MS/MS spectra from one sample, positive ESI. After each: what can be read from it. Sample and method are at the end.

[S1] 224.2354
MAJOR [over 30%]: 224.237 [C15H30N+ (precursor)]
MODERATE [10 to 30%]: 95.085 [C7H11+]
MINOR [up to 10%]: 67.054 [C5H7+] / 69.071 / 81.070 [C6H9+] / 83.085 [C6H11+] / 109.101 [C8H13+]
Call: The ion is C15H30N+. RT = 9.7 min

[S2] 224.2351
MAJOR [over 30%]: 224.237 [C15H30N+ (precursor)]
MODERATE [10 to 30%]: 95.085 [C7H11+]
MINOR [up to 10%]: 67.053 [C5H7+] / 69.069 [C5H9+] / 79.054 [C6H7+] / 81.070 [C6H9+] / 83.085 [C6H11+] / 97.101 [C7H13+] / 109.102 [C8H13+] / 111.116 [C8H15+] / 123.117 [C9H15+]
Call: The ion is C15H30N+. RT = 9.7 min

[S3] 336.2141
MAJOR [over 30%]: 136.075 [C8H10NO+ tyrosine immonium] / 165.054 [C9H9O3+ (*C(Cc1ccc(O)cc1)C(=O)O)] / 182.081 [C9H12NO3+ (*NC(Cc1ccc(O)cc1)C(=O)O)]
MODERATE [10 to 30%]: 119.049 [C8H7O+] / 123.044 [C7H7O2+] / 183.083
MINOR [up to 10%]: 91.054 [C7H7+ benzyl/tropylium] / 131.002 / 137.078 / 147.044 [C9H7O2+] / 244.998 / 336.217 [C19H30NO4+ (precursor)]
Call: Putatively C10:0 N-Acyl Tyrosine (C19H29NO4, [M+H]+): CCCCCCCCCC(=O)NC(Cc1ccc(O)cc1)C(=O)O. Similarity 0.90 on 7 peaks. RT = 9.7 min

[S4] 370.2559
MAJOR [over 30%]: 90.055 [C3H8NO2+] / 263.200 [C17H27O2+] / 334.238 [C20H32NO3+ loss of 2 H2O] / 352.248 [C20H34NO4+ loss of H2O]
MODERATE [10 to 30%]: 81.070 [C6H9+] / 93.070 [C7H9+] / 107.084 [C8H11+] / 119.049 [C8H7O+] / 121.101 [C9H13+] / 135.116 [C10H15+] / 147.116 [C11H15+] / 335.240 / 353.252 / 370.259 [C20H36NO5+ (precursor)]
MINOR [up to 10%]: 72.044 [C3H6NO+] / 79.054 [C6H7+] / 91.055 [C7H7+] / 95.085 [C7H11+] / 105.070 [C8H9+] / 109.100 / 111.080 [C7H11O+] / 119.085 [C9H11+] / 131.085 / 133.101 [C10H13+] / 137.095 [C9H13O+] / 227.180 [C17H23+] / 245.190 [C17H25O+] / 264.204
Call: The ion is C20H36NO5+. RT = 9.7 min

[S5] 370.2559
MAJOR [over 30%]: 90.055 [C3H8NO2+] / 263.200 [C17H27O2+] / 334.237 [C20H32NO3+ loss of 2 H2O] / 352.248 [C20H34NO4+ loss of H2O]
MODERATE [10 to 30%]: 93.069 [C7H9+] / 107.085 [C8H11+] / 121.101 [C9H13+] / 135.117 [C10H15+] / 147.117 [C11H15+] / 353.251 / 370.259 [C20H36NO5+ (precursor)]
MINOR [up to 10%]: 72.044 [C3H6NO+] / 79.054 [C6H7+] / 81.070 [C6H9+] / 91.054 [C7H7+] / 95.085 [C7H11+] / 105.070 [C8H9+] / 109.100 / 111.080 [C7H11O+] / 119.049 [C8H7O+] / 119.085 [C9H11+] / 131.085 [C10H11+] / 133.101 [C10H13+] / 165.127 / 227.180 / 245.189 [C17H25O+] / 264.203 / 335.241
Call: The ion is C20H36NO5+. RT = 9.8 min

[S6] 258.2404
MAJOR [over 30%]: 212.237 [C14H30N+ loss of CH2O2]
MODERATE [10 to 30%]: 213.241 / 258.242 [C15H32NO2+ (precursor)]
MINOR [up to 10%]: 155.142 [C10H19O+]
Call: C15H32NO2+; most likely C15H31NO2 as [M+H]+. No structure assigned. RT = 9.9 min.
Possible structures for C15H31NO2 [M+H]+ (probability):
- 2-aminopentadecanoic acid, CCCCCCCCCCCCCC(N)C(=O)O (0.26)
- other (0.74)

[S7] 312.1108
MAJOR [over 30%]: 167.060 [C11H7N2+] / 185.071 [C11H9N2O+] / 312.113 [C20H14N3O+ (precursor)]
MODERATE [10 to 30%]: 168.063
MINOR [up to 10%]: 140.050 [C10H6N+] / 186.074 / 195.055 [C12H7N2O+] / 213.066
Call: C20H14N3O+; most likely C20H13N3O as [M+H]+. No structure assigned. RT = 9.9 min.
Possible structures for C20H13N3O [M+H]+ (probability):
- (1H-Indol-3-yl)(9H-pyrido[3,4-b]indol-1-yl)methanone, O=C(c1c[nH]c2ccccc12)c1nccc2c1[nH]c1ccccc12 (0.50)
- Marinoquinoline F, O=C(c1c[nH]c2ccccc12)c1nc2ccccc2c2cc[nH]c12 (0.12)
- other (0.38)

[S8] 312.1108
MAJOR [over 30%]: 167.060 [C11H7N2+] / 185.071 [C11H9N2O+] / 312.113 [C20H14N3O+ (precursor)]
MINOR [up to 10%]: 140.049 [C10H6N+] / 168.064 / 186.075 / 195.054 / 213.065
Call: C20H14N3O+; most likely C20H13N3O as [M+H]+. No structure assigned. RT = 9.9 min.
Possible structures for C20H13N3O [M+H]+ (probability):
- (1H-Indol-3-yl)(9H-pyrido[3,4-b]indol-1-yl)methanone, O=C(c1c[nH]c2ccccc12)c1nccc2c1[nH]c1ccccc12 (0.50)
- Marinoquinoline F, O=C(c1c[nH]c2ccccc12)c1nc2ccccc2c2cc[nH]c12 (0.12)
- other (0.38)

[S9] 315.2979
MAJOR [over 30%]: 268.263 [C17H34NO+ loss of CH5NO] / 297.289 [C18H37N2O+ loss of H2O] / 315.300 [C18H39N2O2+ (precursor)]
MODERATE [10 to 30%]: 70.065 [C4H8N+] / 88.076 [C4H10NO+] / 269.267 / 298.275 / 298.293
MINOR [up to 10%]: 81.069 / 95.085 [C7H11+]
Call: C18H39N2O2+; most likely C18H38N2O2 as [M+H]+. No structure assigned. RT = 10.0 min

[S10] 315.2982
MAJOR [over 30%]: 70.065 [C4H8N+] / 268.263 [C17H34NO+ loss of CH5NO] / 297.289 [C18H37N2O+ loss of H2O] / 315.300 [C18H39N2O2+ (precursor)]
MODERATE [10 to 30%]: 88.075 [C4H10NO+] / 269.266 / 298.292
MINOR [up to 10%]: 71.085 / 85.101 / 95.085 [C7H11+]
Call: C18H39N2O2+; most likely C18H38N2O2 as [M+H]+. No structure assigned. RT = 10.0 min

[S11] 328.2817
MAJOR [over 30%]: 268.264 [C17H34NO+ loss of C2H4O2] / 328.285 [C19H38NO3+ (precursor)]
MODERATE [10 to 30%]: 81.069 [C6H9+] / 84.044 [C4H6NO+] / 95.085 [C7H11+] / 130.049 [C5H8NO3+] / 148.060 / 269.269
MINOR [up to 10%]: 67.054 [C5H7+] / 74.060 [C3H8NO+] / 83.085 [C6H11+] / 97.101 [C7H13+] / 100.076 [C5H10NO+] / 102.055 [C4H8NO2+] / 109.101 [C8H13+] / 167.060 / 181.159 [C12H21O+] / 185.069
Call: The ion is C19H38NO3+. RT = 10.3 min

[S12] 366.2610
MAJOR [over 30%]: 90.055 [C3H8NO2+] / 121.101 [C9H13+] / 277.216 [C18H29O2+ loss of C3H7NO2] / 348.254 / 366.264 [C21H36NO4+ (precursor)]
MODERATE [10 to 30%]: 79.054 [C6H7+] / 81.069 [C6H9+] / 93.069 [C7H9+] / 95.085 [C7H11+] / 107.085 [C8H11+] / 135.117 [C10H15+] / 147.117 [C11H15+] / 278.221 / 349.256
MINOR [up to 10%]: 72.044 [C3H6NO+] / 83.085 [C6H11+] / 91.054 [C7H7+] / 105.069 [C8H9+] / 109.101 [C8H13+] / 119.086 [C9H11+] / 122.104 / 125.096 [C8H13O+] / 133.101 [C10H13+] / 145.102 [C11H13+] / 149.132 [C11H17+] / 259.206 / 306.244 / 324.254
Call: The ion is C21H36NO4+. RT = 10.3 min

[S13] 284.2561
MAJOR [over 30%]: 238.253 [C16H32N+ loss of CH2O2] / 284.258 [C17H34NO2+ (precursor)]
MODERATE [10 to 30%]: 81.070 [C6H9+] / 95.085 [C7H11+] / 239.256
MINOR [up to 10%]: 67.054 / 69.070 / 83.085 [C6H11+] / 97.101 / 109.101 [C8H13+] / 123.117
Call: The ion is C17H34NO2+. RT = 10.3 min

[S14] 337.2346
MAJOR [over 30%]: 81.070 [C6H9+] / 93.070 [C7H9+] / 95.085 [C7H11+] / 319.227 [C20H31O3+ loss of H2O] / 337.237 [C20H33O4+ (precursor)]
MODERATE [10 to 30%]: 79.054 [C6H7+] / 91.054 [C7H7+] / 97.064 [C6H9O+] / 105.070 [C8H9+] / 107.085 [C8H11+] / 109.102 [C8H13+] / 111.043 [C6H7O2+] / 111.080 [C7H11O+] / 119.085 [C9H11+] / 121.101 [C9H13+] / 125.096 [C8H13O+] / 131.085 [C10H11+] / 135.116 [C10H15+] / 263.201 / 277.216 [C18H29O2+ loss of C2H4O2] / 287.200 [C19H27O2+ loss of CH6O2] / 309.242 [C19H33O3+ loss of CO] / 320.232
MINOR [up to 10%]: 67.054 [C5H7+] / 117.069 [C9H9+] / 145.102 [C11H13+] / 227.166 / 305.211 [C19H29O3+ loss of CH4O]
Call: The ion is C20H33O4+. RT = 10.3 min

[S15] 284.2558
MAJOR [over 30%]: 238.253 [C16H32N+ loss of CH2O2] / 284.258 [C17H34NO2+ (precursor)]
MODERATE [10 to 30%]: 81.070 [C6H9+] / 95.085 [C7H11+] / 239.256
MINOR [up to 10%]: 67.054 / 83.085 [C6H11+] / 97.101 / 109.101 [C8H13+] / 123.117
Call: C17H34NO2+; most likely C17H33NO2 as [M+H]+. No structure assigned. RT = 10.4 min.
Possible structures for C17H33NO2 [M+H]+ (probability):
- CCCCCCCCCCCC1CCCC(C(=O)O)N1 (in silico) (0.09)
- CCCCCCC=CCCCCCCCC(N)C(=O)O (in silico) (0.08)
- 5-dodecylpyrrolidine-2-carboxylic acid, CCCCCCCCCCCCC1CCC(C(=O)O)N1 (0.08)
- other (0.75)

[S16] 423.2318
MAJOR [over 30%]: 423.236 [C21H36NaO7+ (precursor)]
MODERATE [10 to 30%]: 347.220 [C21H31O4+ loss of H5NaO3] / 391.210
MINOR [up to 10%]: 319.224 [C18H32NaO3+] / 348.223 / 363.215 [C21H31O5+ loss of H5NaO2] / 392.214
Call: C21H36NaO7+; most likely C21H36O7 as [M+Na]+. No structure assigned. RT = 10.4 min

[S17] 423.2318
MAJOR [over 30%]: 423.235 [C21H36NaO7+ (precursor)]
MODERATE [10 to 30%]: 347.219 [C19H32NaO4+ loss of C2H4O3]
MINOR [up to 10%]: 319.225 / 348.222 / 363.215 [C21H31O5+ loss of H5NaO2] / 391.208 [C20H32NaO6+ loss of CH4O] / 392.214
Call: C21H36NaO7+; most likely C21H36O7 as [M+Na]+. No structure assigned. RT = 10.4 min

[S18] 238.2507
MAJOR [over 30%]: 238.253 [C16H32N+ (precursor)]
MODERATE [10 to 30%]: 95.086 [C7H11+]
MINOR [up to 10%]: 67.054 [C5H7+] / 81.070 [C6H9+] / 83.085 [C6H11+] / 84.082 / 97.100 [C7H13+] / 109.101 [C8H13+] / 123.117 [C9H15+]
Call: The ion is C16H32N+. RT = 10.4 min

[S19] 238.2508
MAJOR [over 30%]: 238.253 [C16H32N+ (precursor)]
MODERATE [10 to 30%]: 95.086 [C7H11+]
MINOR [up to 10%]: 67.054 [C5H7+] / 81.070 [C6H9+] / 83.085 [C6H11+] / 97.100 [C7H13+] / 109.101 [C8H13+] / 123.117 [C9H15+]
Call: The ion is C16H32N+. RT = 10.4 min

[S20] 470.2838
MAJOR [over 30%]: 329.269 [C19H37O4+]
MODERATE [10 to 30%]: 226.254 / 272.258 [C16H34NO2+] / 330.271 / 470.286 [C21H45NO8P+ (precursor)]
MINOR [up to 10%]: 75.044 [C3H7O2+] / 83.085 [C6H11+] / 97.101 [C7H13+] / 98.984 [H4O4P+]
Call: C21H45NO8P+; most likely C21H44NO8P as [M+H]+. No structure assigned. RT = 10.5 min

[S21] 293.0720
MAJOR [over 30%]: 144.044 [C9H6NO+] / 150.037 [C8H8NS+] / 293.074 [C17H13N2OS+ (precursor)]
MINOR [up to 10%]: 109.010 [C6H5S+] / 116.049 [C8H6N+] / 145.047 / 151.039 / 158.060 [C10H8NO+]
Call: C17H13N2OS+; most likely C17H12N2OS as [M+H]+. No structure assigned. RT = 10.5 min.
Possible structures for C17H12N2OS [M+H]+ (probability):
- O=C(Cc1nc2ccccc2s1)c1c[nH]c2ccccc12 (in silico) (0.17)
- N-(1-benzothiophen-5-yl)-1H-indole-3-carboxamide, O=C(Nc1ccc2sccc2c1)c1c[nH]c2ccccc12 (0.08)
- other (0.75)

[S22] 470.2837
MAJOR [over 30%]: 329.269 [C19H37O4+]
MODERATE [10 to 30%]: 83.086 [C6H11+] / 97.101 [C7H13+] / 226.252 [C15H32N+] / 330.272 / 470.288 [C21H45NO8P+ (precursor)]
MINOR [up to 10%]: 75.044 [C3H7O2+] / 98.984 [H4O4P+] / 111.117 [C8H15+] / 173.019 / 227.256 / 272.260
Call: C21H45NO8P+; most likely C21H44NO8P as [M+H]+. No structure assigned. RT = 10.5 min

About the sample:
Species: Burkholderia
MS platform: impact
Sample metadata: extract: ethyl acetate; strain: Burkholderia cenocepacia J2315 hmgA variant; medium: LB; genotype: hmgA variant; time: 48 h
Dataset: Burkholderia trimethoprim LB
Keywords: Burkholderia, Trimethoprim
